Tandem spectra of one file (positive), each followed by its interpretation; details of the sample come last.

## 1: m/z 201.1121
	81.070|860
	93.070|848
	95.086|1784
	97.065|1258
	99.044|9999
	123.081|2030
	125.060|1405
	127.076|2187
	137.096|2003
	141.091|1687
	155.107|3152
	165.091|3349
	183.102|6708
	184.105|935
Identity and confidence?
Likely formula C10H16O4 ([M+H]+, ion C10H17O4+). RT 94 s.
Annotated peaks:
183.102 C10H15O3+ loss of H2O
165.091 C10H13O2+ loss of 2 H2O
155.107 C9H15O2+ loss of CH2O2
141.091 C8H13O2+ loss of C2H4O2
137.096 C9H13O+ loss of CH2O2 + H2O
127.076 C7H11O2+ loss of C3H6O2
125.060 C7H9O2+ loss of C3H8O2
99.044 C5H7O2+ loss of C5H10O2
97.065 C6H9O+ loss of C4H8O3
95.086 C7H11+ loss of C3H6O4
93.070 C7H9+ loss of C3H8O4
81.070 C6H9+ loss of C4H8O4
Structure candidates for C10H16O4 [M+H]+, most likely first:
6,9-dioxo-decanoic acid, CC(=O)CCC(=O)CCCCC(=O)O, p=0.31
not listed, p=0.69

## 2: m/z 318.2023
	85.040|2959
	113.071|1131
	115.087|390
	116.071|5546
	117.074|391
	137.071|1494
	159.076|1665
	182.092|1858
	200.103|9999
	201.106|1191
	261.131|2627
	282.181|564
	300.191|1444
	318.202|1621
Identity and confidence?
Ion formula probably C14H28N3O5+. RT 101 s.
Annotated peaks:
318.202 C14H28N3O5+ precursor
300.191 C14H26N3O4+ loss of H2O
282.181 C14H24N3O3+ loss of 2 H2O
200.103 C8H14N3O3+ loss of C6H14O2
159.076 C6H11N2O3+ loss of C8H17NO2
137.071 C7H9N2O+ loss of C7H19NO4
116.071 C5H10NO2+
113.071 C5H9N2O+
85.040 C3H5N2O+

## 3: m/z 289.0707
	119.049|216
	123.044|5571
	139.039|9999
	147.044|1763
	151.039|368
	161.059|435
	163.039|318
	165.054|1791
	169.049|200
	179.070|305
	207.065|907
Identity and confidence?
The ion is C15H13O6+. Class: Flavonoids. RT 104 s.
Annotated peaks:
207.065 C11H11O4+ loss of C4H2O2
165.054 C9H9O3+ loss of C6H4O3
161.059 C10H9O2+ loss of C5H4O4
147.044 C9H7O2+ loss of C6H6O4
139.039 C7H7O3+ loss of C8H6O3
123.044 C7H7O2+ loss of C8H6O4

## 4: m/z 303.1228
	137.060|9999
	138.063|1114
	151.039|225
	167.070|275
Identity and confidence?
Likely formula C17H18O5 ([M+H]+, ion C17H19O5+). RT 102 s.
Annotated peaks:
137.060 C8H9O2+ loss of C9H10O3

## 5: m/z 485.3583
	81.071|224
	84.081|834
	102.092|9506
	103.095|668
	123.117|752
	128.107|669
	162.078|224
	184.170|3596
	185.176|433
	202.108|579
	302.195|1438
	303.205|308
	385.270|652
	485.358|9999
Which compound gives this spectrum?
Likely formula C26H48N2O6 ([M+H]+, ion C26H49N2O6+). Class: Piperidines. RT 68 s.
Annotated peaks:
485.358 C26H49N2O6+ precursor
385.270 C20H37N2O5+ loss of C6H12O
302.195 C15H28NO5+ loss of C11H21NO
202.108 C9H16NO4+
184.170 C11H22NO+
128.107 C7H14NO+
123.117 C9H15+
102.092 C5H12NO+
84.081 C5H10N+
Structure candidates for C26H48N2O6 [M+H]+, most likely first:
CC1(C)CC(OC(=O)CCC(=O)OC2CC(C)(C)N(CCO)C(C)(C)C2)CC(C)(C)N1CCO, p=0.49
CCON1C(C)(C)CC(OC(=O)CCC(=O)OC2CC(C)(C)N(OCC)C(C)(C)C2)CC1(C)C, p=0.05
not listed, p=0.46

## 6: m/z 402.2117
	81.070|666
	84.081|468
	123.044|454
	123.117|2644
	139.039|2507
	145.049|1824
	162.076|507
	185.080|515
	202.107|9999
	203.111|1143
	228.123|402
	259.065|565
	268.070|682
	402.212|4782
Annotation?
Likely formula C19H31NO8 ([M+H]+, ion C19H32NO8+). RT 108 s.
Annotated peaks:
402.212 C19H32NO8+ precursor
228.123 C11H18NO4+ loss of C8H14O4
202.107 C9H16NO4+
185.080 C9H13O4+
162.076 C6H12NO4+
145.049 C6H9O4+
139.039 C7H7O3+
123.117 C9H15+
123.044 C7H7O2+
84.081 C5H10N+
81.070 C6H9+
Structure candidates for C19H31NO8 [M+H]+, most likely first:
CC1(C)CC(OC(=O)CCC(=O)O)CC(C)(C)N1CCOC(=O)CCC(=O)O (in silico), p=0.21
not listed, p=0.79

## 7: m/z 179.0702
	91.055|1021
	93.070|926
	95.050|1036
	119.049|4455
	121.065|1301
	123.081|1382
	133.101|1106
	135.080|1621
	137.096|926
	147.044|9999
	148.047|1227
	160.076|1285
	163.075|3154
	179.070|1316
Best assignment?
The ion is C10H11O3+. RT 106 s.
Annotated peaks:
179.070 C10H11O3+ precursor
147.044 C9H7O2+ loss of CH4O
135.080 C9H11O+ loss of CO2
121.065 C8H9O+ loss of C2H2O2
119.049 C8H7O+ loss of C2H4O2
95.050 C6H7O+ loss of C4H4O2
93.070 C7H9+ loss of C3H2O3
91.055 C7H7+ loss of C3H4O3

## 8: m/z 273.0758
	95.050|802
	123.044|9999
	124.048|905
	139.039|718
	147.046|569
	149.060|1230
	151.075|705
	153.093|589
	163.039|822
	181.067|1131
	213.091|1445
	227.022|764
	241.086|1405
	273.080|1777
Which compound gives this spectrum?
The ion is C15H13O5+. RT 105 s.
Annotated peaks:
163.039 C9H7O3+ loss of C6H6O2
149.060 C9H9O2+ loss of C6H4O3
139.039 C7H7O3+ loss of C8H6O2
123.044 C7H7O2+ loss of C8H6O3
95.050 C6H7O+ loss of C9H6O4

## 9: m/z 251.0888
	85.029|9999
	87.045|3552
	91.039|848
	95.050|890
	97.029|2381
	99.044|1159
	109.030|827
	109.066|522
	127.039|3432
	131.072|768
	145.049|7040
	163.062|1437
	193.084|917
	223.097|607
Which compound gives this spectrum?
The ion is C11H16NaO5+. Another ion of the same compound would help confirm this. RT 78 s.
Annotated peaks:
193.084 C9H14NaO3+ loss of C2H2O2
145.049 C6H9O4+ loss of C5H7NaO
127.039 C6H7O3+ loss of C5H9NaO2
99.044 C5H7O2+ loss of C6H9NaO3
97.029 C5H5O2+ loss of C6H11NaO3
95.050 C6H7O+ loss of C5H9NaO4
91.039 C3H7O3+ loss of C8H9NaO2
87.045 C4H7O2+ loss of C7H9NaO3
85.029 C4H5O2+ loss of C7H11NaO3

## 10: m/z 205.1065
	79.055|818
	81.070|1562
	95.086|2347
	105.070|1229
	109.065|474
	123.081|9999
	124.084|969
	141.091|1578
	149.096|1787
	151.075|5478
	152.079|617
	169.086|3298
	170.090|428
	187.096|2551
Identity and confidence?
Likely formula C9H16O5 ([M+H]+, ion C9H17O5+). RT 96 s.
Annotated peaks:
187.096 C9H15O4+ loss of H2O
169.086 C9H13O3+ loss of 2 H2O
151.075 C9H11O2+ loss of 3 H2O
141.091 C8H13O2+ loss of CH2O2 + H2O
109.065 C7H9O+ loss of C2H8O4
105.070 C8H9+ loss of CH8O5
95.086 C7H11+ loss of C2H6O5
81.070 C6H9+ loss of C3H8O5
79.055 C6H7+ loss of C3H10O5

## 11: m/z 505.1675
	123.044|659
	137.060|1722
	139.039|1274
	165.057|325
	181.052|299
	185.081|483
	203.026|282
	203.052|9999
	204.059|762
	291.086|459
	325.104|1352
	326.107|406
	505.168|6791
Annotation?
C23H30O11, [M+Na]+: Hovetrichoside A or an isomer (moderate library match). COc1cc(C(CO)C(OC2OC(CO)C(O)C(O)C2O)c2ccc(O)c(OC)c2)ccc1O. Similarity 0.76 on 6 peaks. RT 104 s.
Annotated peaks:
505.168 C23H30NaO11+ precursor
325.104 C17H18NaO5+ loss of C6H12O6
203.052 C6H12NaO6+
137.060 C8H9O2+

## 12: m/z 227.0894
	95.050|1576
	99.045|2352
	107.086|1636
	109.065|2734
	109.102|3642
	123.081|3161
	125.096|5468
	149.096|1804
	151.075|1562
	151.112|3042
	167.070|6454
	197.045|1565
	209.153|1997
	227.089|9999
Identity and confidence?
Likely formula C9H16O5 ([M+Na]+, ion C9H16NaO5+). Another ion of the same compound would help confirm this. RT 96 s.
Annotated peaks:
227.089 C9H16NaO5+ precursor
167.070 C9H11O3+ loss of H5NaO2
151.075 C9H11O2+ loss of H5NaO3
125.096 C8H13O+ loss of CH3NaO4
109.102 C8H13+ loss of CH3NaO5
109.065 C7H9O+ loss of C2H7NaO4
107.086 C8H11+ loss of CH5NaO5
99.045 C5H7O2+ loss of C4H9NaO3
95.050 C6H7O+ loss of C3H9NaO4

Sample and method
Source given for the study: environmental samples
Instrument: Q-Exactive
Preparation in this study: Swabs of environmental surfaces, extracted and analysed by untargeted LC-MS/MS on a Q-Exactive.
Setting: human habitat
Material: environmental swab
Data set: MS Human Habitat Group 2
Tags: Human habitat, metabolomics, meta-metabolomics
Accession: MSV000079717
